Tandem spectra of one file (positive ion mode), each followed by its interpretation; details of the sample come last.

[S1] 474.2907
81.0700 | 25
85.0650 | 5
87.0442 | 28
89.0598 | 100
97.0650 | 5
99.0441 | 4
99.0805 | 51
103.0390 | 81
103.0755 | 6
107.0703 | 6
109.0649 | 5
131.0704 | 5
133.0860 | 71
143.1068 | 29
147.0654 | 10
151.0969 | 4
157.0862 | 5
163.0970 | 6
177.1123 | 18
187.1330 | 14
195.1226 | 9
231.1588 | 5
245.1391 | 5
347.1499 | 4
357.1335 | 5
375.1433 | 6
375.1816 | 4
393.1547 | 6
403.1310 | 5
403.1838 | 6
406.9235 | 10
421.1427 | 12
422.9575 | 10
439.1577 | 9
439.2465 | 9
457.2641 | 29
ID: Likely formula C20H40O11 ([M+NH4]+, ion C20H44NO11+). Eluted at 305 s.
Peak formulas, by exact mass: 81.0700: C6H9+; 85.0650: C5H9O+; 87.0442: C4H7O2+; 89.0598: C4H9O2+; 97.0650: C6H9O+; 99.0441: C5H7O2+; 99.0805: C6H11O+; 103.0390: C4H7O3+; 103.0755: C5H11O2+; 107.0703: C4H11O3+; 109.0649: C7H9O+; 131.0704: C6H11O3+; 133.0860: C6H13O3+; 143.1068: C8H15O2+; 147.0654: C6H11O4+; 151.0969: C6H15O4+; 157.0862: C8H13O3+; 163.0970: C7H15O4+; 177.1123: C8H17O4+; 187.1330: C10H19O3+; 195.1226: C8H19O5+; 231.1588: C12H23O4+; 245.1391: C12H21O5+; 457.2641: C20H41O11+

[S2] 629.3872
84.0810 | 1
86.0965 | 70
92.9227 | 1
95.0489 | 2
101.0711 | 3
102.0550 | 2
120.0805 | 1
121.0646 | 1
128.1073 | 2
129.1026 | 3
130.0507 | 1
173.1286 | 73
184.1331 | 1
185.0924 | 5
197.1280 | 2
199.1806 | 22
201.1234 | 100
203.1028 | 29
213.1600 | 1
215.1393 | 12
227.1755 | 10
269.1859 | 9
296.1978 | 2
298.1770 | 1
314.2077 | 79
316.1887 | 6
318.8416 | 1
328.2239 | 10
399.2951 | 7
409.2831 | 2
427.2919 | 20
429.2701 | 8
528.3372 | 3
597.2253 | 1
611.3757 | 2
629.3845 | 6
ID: Likely formula C29H52N6O9 ([M+H]+, ion C29H53N6O9+). Eluted at 301 s.
Peak formulas, by exact mass: 86.0965: C5H12N+; 173.1286: C8H17N2O2+; 185.0924: C8H13N2O3+; 199.1806: C11H23N2O+; 201.1234: C9H17N2O3+; 203.1028: C8H15N2O4+; 215.1393: C10H19N2O3+; 227.1755: C12H23N2O2+; 269.1859: C14H25N2O3+; 314.2077: C15H28N3O4+; 328.2239: C16H30N3O4+; 429.2701: C20H37N4O6+; 629.3845: precursor

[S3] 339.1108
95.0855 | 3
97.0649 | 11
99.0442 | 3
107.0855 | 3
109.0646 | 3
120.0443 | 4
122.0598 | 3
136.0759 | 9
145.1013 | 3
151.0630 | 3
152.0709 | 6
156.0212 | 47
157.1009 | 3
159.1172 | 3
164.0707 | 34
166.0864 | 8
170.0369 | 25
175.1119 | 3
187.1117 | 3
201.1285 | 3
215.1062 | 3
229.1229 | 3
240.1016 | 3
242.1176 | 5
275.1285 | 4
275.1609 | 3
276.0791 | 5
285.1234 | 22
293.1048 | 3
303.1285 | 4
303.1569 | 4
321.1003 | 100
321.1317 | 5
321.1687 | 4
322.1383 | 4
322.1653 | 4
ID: Likely formula C16H19ClN2O4 ([M+H]+, ion C16H20ClN2O4+). Eluted at 310 s.
Peak formulas, by exact mass: 97.0649: C6H9O+; 136.0759: C8H10NO+; 152.0709: C8H10NO2+; 156.0212: C7H7ClNO+; 164.0707: C9H10NO2+; 166.0864: C9H12NO2+; 170.0369: C8H9ClNO+; 242.1176: C15H16NO2+; 275.1285: C16H19O4+; 276.0791: C15H15ClNO2+; 285.1234: C16H17N2O3+; 321.1003: C16H18ClN2O3+

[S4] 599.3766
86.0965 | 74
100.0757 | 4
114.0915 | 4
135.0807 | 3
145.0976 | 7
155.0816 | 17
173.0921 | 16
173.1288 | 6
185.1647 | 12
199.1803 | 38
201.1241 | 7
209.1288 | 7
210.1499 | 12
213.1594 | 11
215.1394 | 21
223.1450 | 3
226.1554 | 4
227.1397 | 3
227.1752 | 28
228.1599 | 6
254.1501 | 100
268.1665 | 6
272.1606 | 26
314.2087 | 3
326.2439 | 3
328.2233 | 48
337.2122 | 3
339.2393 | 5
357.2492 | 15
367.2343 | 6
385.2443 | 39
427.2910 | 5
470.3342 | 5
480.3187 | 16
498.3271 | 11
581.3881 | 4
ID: Likely formula C28H50N6O8 ([M+H]+, ion C28H51N6O8+). Eluted at 314 s.
Peak formulas, by exact mass: 86.0965: C5H12N+; 145.0976: C6H13N2O2+; 155.0816: C7H11N2O2+; 173.0921: C7H13N2O3+; 173.1288: C8H17N2O2+; 185.1647: C10H21N2O+; 199.1803: C11H23N2O+; 201.1241: C9H17N2O3+; 209.1288: C11H17N2O2+; 210.1499: C12H20NO2+; 213.1594: C11H21N2O2+; 215.1394: C10H19N2O3+; 227.1752: C12H23N2O2+; 228.1599: C12H22NO3+; 254.1501: C12H20N3O3+; 268.1665: C13H22N3O3+; 272.1606: C12H22N3O4+; 328.2233: C16H30N3O4+; 339.2393: C17H31N4O3+; 357.2492: C17H33N4O4+; 367.2343: C18H31N4O4+; 385.2443: C18H33N4O5+; 427.2910: C21H39N4O5+; 470.3342: C23H44N5O5+; 480.3187: C24H42N5O5+

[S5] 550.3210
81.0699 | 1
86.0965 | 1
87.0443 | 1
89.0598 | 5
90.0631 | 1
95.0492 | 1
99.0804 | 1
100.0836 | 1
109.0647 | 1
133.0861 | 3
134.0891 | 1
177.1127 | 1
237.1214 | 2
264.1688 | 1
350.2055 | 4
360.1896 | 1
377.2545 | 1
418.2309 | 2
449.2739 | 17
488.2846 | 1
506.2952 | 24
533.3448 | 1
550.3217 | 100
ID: Likely formula C25H45N5O7 ([M+Na]+, ion C25H45N5NaO7+). Eluted at 316 s.
Peak formulas, by exact mass: 87.0443: C4H7O2+; 99.0804: C6H11O+; 237.1214: C10H18N2NaO3+; 350.2055: C16H29N3NaO4+; 449.2739: C21H38N4NaO5+; 488.2846: C23H39N5NaO5+; 506.2952: C23H41N5NaO6+; 550.3217: precursor

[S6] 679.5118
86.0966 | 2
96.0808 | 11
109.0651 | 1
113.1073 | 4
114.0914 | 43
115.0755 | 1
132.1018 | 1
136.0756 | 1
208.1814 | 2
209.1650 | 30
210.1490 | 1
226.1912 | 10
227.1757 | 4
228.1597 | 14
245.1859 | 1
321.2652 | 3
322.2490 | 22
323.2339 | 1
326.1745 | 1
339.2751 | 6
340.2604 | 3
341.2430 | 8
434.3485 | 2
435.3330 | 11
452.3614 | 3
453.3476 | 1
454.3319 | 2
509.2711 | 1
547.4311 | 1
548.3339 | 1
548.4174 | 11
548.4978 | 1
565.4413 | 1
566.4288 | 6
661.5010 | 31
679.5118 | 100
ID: Composition C36H67N6O6+; not identified further. Eluted at 311 s.
Peak formulas, by exact mass: 96.0808: C6H10N+; 113.1073: C6H13N2+; 114.0914: C6H12NO+; 209.1650: C12H21N2O+; 226.1912: C12H24N3O+; 227.1757: C12H23N2O2+; 228.1597: C12H22NO3+; 321.2652: C18H33N4O+; 322.2490: C18H32N3O2+; 339.2751: C18H35N4O2+; 340.2604: C18H34N3O3+; 341.2430: C18H33N2O4+; 435.3330: C24H43N4O3+; 548.4174: C30H54N5O4+; 566.4288: C30H56N5O5+; 661.5010: C36H65N6O5+; 679.5118: precursor

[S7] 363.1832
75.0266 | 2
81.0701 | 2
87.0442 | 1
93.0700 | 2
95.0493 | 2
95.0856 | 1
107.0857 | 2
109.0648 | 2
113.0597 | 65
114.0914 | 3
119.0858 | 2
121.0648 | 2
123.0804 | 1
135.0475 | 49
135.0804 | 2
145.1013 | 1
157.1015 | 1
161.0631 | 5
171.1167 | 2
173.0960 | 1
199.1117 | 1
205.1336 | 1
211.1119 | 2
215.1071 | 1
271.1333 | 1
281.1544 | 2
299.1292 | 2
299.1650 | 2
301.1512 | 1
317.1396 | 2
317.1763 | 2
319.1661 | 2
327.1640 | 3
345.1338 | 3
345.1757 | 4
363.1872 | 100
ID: No annotation. Eluted at 319 s.

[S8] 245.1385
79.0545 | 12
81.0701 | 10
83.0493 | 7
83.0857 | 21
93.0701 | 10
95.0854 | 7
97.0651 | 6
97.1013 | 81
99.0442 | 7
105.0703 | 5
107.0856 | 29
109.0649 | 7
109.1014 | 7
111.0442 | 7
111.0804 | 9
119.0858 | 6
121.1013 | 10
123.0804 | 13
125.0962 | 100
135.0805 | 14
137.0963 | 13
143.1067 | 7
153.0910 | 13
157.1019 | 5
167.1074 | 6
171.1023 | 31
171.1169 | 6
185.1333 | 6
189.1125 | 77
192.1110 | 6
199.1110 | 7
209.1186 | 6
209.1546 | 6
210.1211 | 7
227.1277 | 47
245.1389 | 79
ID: Composition C12H21O5+; not identified further. Eluted at 304 s.
Peak formulas, by exact mass: 79.0545: C6H7+; 81.0701: C6H9+; 83.0493: C5H7O+; 83.0857: C6H11+; 93.0701: C7H9+; 95.0854: C7H11+; 97.0651: C6H9O+; 97.1013: C7H13+; 99.0442: C5H7O2+; 105.0703: C8H9+; 107.0856: C8H11+; 109.0649: C7H9O+; 109.1014: C8H13+; 111.0442: C6H7O2+; 111.0804: C7H11O+; 119.0858: C9H11+; 121.1013: C9H13+; 123.0804: C8H11O+; 125.0962: C8H13O+; 135.0805: C9H11O+; 137.0963: C9H13O+; 143.1067: C8H15O2+; 153.0910: C9H13O2+; 167.1074: C10H15O2+; 171.1023: C9H15O3+; 189.1125: C9H17O4+; 227.1277: C12H19O4+; 245.1389: precursor

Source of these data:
Source given for the study: environmental samples
Instrument: Q Exactive
Study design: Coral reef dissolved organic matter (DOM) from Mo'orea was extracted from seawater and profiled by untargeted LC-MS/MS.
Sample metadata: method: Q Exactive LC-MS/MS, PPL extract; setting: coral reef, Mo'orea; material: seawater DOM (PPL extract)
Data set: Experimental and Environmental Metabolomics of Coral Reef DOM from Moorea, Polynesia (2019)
